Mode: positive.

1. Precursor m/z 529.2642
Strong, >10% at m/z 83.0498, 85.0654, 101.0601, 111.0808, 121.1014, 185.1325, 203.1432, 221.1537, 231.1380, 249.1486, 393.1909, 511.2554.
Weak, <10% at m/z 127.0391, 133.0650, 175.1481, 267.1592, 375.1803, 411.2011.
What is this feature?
Ion formula C26H41O11+; adduct and structure open. Observed at 306 s.
Assigned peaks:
  m/z 83.0498 C5H7O+
  m/z 85.0654 C5H9O+
  m/z 101.0601 C5H9O2+
  m/z 111.0808 C7H11O+
  m/z 121.1014 C9H13+
  m/z 127.0391 C6H7O3+
  m/z 133.0650 C9H9O+
  m/z 175.1481 C13H19+
  m/z 185.1325 C14H17+
  m/z 203.1432 C14H19O+
  m/z 221.1537 C14H21O2+
  m/z 231.1380 C15H19O2+
  m/z 249.1486 C15H21O3+
  m/z 267.1592 C15H23O4+
  m/z 393.1909 C21H29O7+
  m/z 411.2011 C21H31O8+
  m/z 511.2554 C26H39O10+ loss of H2O

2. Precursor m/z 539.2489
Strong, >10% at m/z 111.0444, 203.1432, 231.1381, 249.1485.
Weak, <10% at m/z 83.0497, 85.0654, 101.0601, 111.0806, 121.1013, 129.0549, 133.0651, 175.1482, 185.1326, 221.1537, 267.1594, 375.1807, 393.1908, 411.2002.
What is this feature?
Ion formula C27H39O11+; adduct and structure open. Observed at 306 s.
Assigned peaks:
  m/z 111.0444 C6H7O2+
  m/z 111.0806 C7H11O+
  m/z 203.1432 C14H19O+
  m/z 221.1537 C14H21O2+
  m/z 231.1381 C15H19O2+
  m/z 249.1485 C15H21O3+
  m/z 393.1908 C21H29O7+
  m/z 411.2002 C21H31O8+

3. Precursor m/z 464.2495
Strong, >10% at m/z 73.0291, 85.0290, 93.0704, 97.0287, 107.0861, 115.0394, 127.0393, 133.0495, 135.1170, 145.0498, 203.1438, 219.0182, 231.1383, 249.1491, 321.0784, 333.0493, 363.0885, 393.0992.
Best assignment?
Level 3: C21H34O10 | [M+NH4]+ | [(1S,5R)-6,6-Dimethylbicyclo[3.1.1]hept-2-en-2-yl]methyl 6-O-alpha-L-arabinopyranosyl-beta-D-glucopyranoside or isomer | CC1(C)C2CC=C(COC3OC(COC4OCC(O)C(O)C4O)C(O)C(O)C3O)C1C2. Compound class: Prenol lipids. Observed at 312 s.
Assigned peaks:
  m/z 73.0291 C3H5O2+
  m/z 85.0290 C4H5O2+
  m/z 93.0704 C7H9+
  m/z 97.0287 C5H5O2+
  m/z 107.0861 C8H11+
  m/z 115.0394 C5H7O3+
  m/z 127.0393 C6H7O3+
  m/z 133.0495 C5H9O4+
  m/z 135.1170 C10H15+
  m/z 145.0498 C6H9O4+
  m/z 231.1383 C15H19O2+
  m/z 249.1491 C15H21O3+

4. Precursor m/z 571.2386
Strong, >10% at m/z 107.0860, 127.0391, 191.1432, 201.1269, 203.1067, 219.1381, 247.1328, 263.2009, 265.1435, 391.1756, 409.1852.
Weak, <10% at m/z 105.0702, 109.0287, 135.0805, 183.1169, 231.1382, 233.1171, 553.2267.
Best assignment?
Ion formula C27H39O13+; adduct and structure open. Observed at 316 s.
Assigned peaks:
  m/z 105.0702 C8H9+
  m/z 107.0860 C8H11+
  m/z 109.0287 C6H5O2+
  m/z 127.0391 C6H7O3+
  m/z 135.0805 C9H11O+
  m/z 183.1169 C14H15+
  m/z 191.1432 C13H19O+
  m/z 201.1269 C14H17O+
  m/z 203.1067 C13H15O2+
  m/z 219.1381 C14H19O2+
  m/z 231.1382 C15H19O2+
  m/z 233.1171 C14H17O3+
  m/z 247.1328 C15H19O3+
  m/z 263.2009 C17H27O2+
  m/z 265.1435 C15H21O4+
  m/z 391.1756 C21H27O7+
  m/z 409.1852 C21H29O8+
  m/z 553.2267 C27H37O12+ loss of H2O

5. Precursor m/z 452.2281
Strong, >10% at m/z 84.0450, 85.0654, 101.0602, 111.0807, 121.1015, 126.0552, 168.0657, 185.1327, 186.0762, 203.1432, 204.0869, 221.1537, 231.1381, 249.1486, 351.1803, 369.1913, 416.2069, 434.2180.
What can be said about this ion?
Ion formula C23H34NO8+; adduct and structure open. Observed at 318 s.
Assigned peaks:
  m/z 84.0450 C4H6NO+
  m/z 85.0654 C5H9O+
  m/z 101.0602 C5H9O2+
  m/z 111.0807 C7H11O+
  m/z 121.1015 C9H13+
  m/z 126.0552 C6H8NO2+
  m/z 168.0657 C8H10NO3+
  m/z 185.1327 C14H17+
  m/z 186.0762 C8H12NO4+
  m/z 203.1432 C14H19O+
  m/z 204.0869 C8H14NO5+
  m/z 221.1537 C14H21O2+
  m/z 231.1381 C15H19O2+
  m/z 249.1486 C15H21O3+
  m/z 351.1803 C19H27O6+
  m/z 369.1913 C19H29O7+ loss of C4H5NO
  m/z 416.2069 C23H30NO6+ loss of 2 H2O
  m/z 434.2180 C23H32NO7+ loss of H2O

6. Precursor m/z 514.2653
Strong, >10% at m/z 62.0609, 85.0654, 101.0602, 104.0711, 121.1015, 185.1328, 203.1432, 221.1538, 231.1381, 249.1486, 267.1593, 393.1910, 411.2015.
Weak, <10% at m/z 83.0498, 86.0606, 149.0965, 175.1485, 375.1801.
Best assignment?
Ion formula C25H40NO10+; adduct and structure open. Observed at 318 s.
Assigned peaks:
  m/z 62.0609 C2H8NO+
  m/z 83.0498 C5H7O+
  m/z 85.0654 C5H9O+
  m/z 86.0606 C4H8NO+
  m/z 101.0602 C5H9O2+
  m/z 104.0711 C4H10NO2+
  m/z 121.1015 C9H13+
  m/z 149.0965 C10H13O+
  m/z 175.1485 C13H19+
  m/z 185.1328 C14H17+
  m/z 203.1432 C14H19O+
  m/z 221.1538 C14H21O2+
  m/z 231.1381 C15H19O2+
  m/z 249.1486 C15H21O3+
  m/z 267.1593 C15H23O4+
  m/z 393.1910 C21H29O7+
  m/z 411.2015 C21H31O8+

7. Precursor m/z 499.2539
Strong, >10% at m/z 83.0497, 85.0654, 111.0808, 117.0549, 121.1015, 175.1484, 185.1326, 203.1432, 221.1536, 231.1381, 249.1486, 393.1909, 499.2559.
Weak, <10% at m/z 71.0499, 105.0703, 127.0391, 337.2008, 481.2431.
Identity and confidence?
Ion formula C25H39O10+; adduct and structure open. Observed at 318 s.
Assigned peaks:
  m/z 71.0499 C4H7O+
  m/z 83.0497 C5H7O+
  m/z 85.0654 C5H9O+
  m/z 105.0703 C8H9+
  m/z 111.0808 C7H11O+
  m/z 117.0549 C5H9O3+
  m/z 121.1015 C9H13+
  m/z 127.0391 C6H7O3+
  m/z 175.1484 C13H19+
  m/z 185.1326 C14H17+
  m/z 203.1432 C14H19O+
  m/z 221.1536 C14H21O2+
  m/z 231.1381 C15H19O2+
  m/z 249.1486 C15H21O3+
  m/z 337.2008 C19H29O5+
  m/z 393.1909 C21H29O7+
  m/z 481.2431 C25H37O9+ loss of H2O
  m/z 499.2559 C25H39O10+ (precursor)

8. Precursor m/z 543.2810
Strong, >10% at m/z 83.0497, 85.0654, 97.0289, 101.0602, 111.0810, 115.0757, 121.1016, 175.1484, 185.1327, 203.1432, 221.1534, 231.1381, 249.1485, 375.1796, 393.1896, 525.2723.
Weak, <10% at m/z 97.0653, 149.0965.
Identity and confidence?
Ion formula C27H43O11+; adduct and structure open. Observed at 321 s.
Assigned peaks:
  m/z 83.0497 C5H7O+
  m/z 85.0654 C5H9O+
  m/z 97.0289 C5H5O2+
  m/z 97.0653 C6H9O+
  m/z 101.0602 C5H9O2+
  m/z 111.0810 C7H11O+
  m/z 115.0757 C6H11O2+
  m/z 121.1016 C9H13+
  m/z 149.0965 C10H13O+
  m/z 175.1484 C13H19+
  m/z 185.1327 C14H17+
  m/z 203.1432 C14H19O+
  m/z 221.1534 C14H21O2+
  m/z 231.1381 C15H19O2+
  m/z 249.1485 C15H21O3+
  m/z 393.1896 C21H29O7+
  m/z 525.2723 C27H41O10+ loss of H2O

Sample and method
Sample origin: Pinus banksiana
Instrument: Orbitrap Fusion
Setting: botanical garden, adult live plants
Material: stem
Project: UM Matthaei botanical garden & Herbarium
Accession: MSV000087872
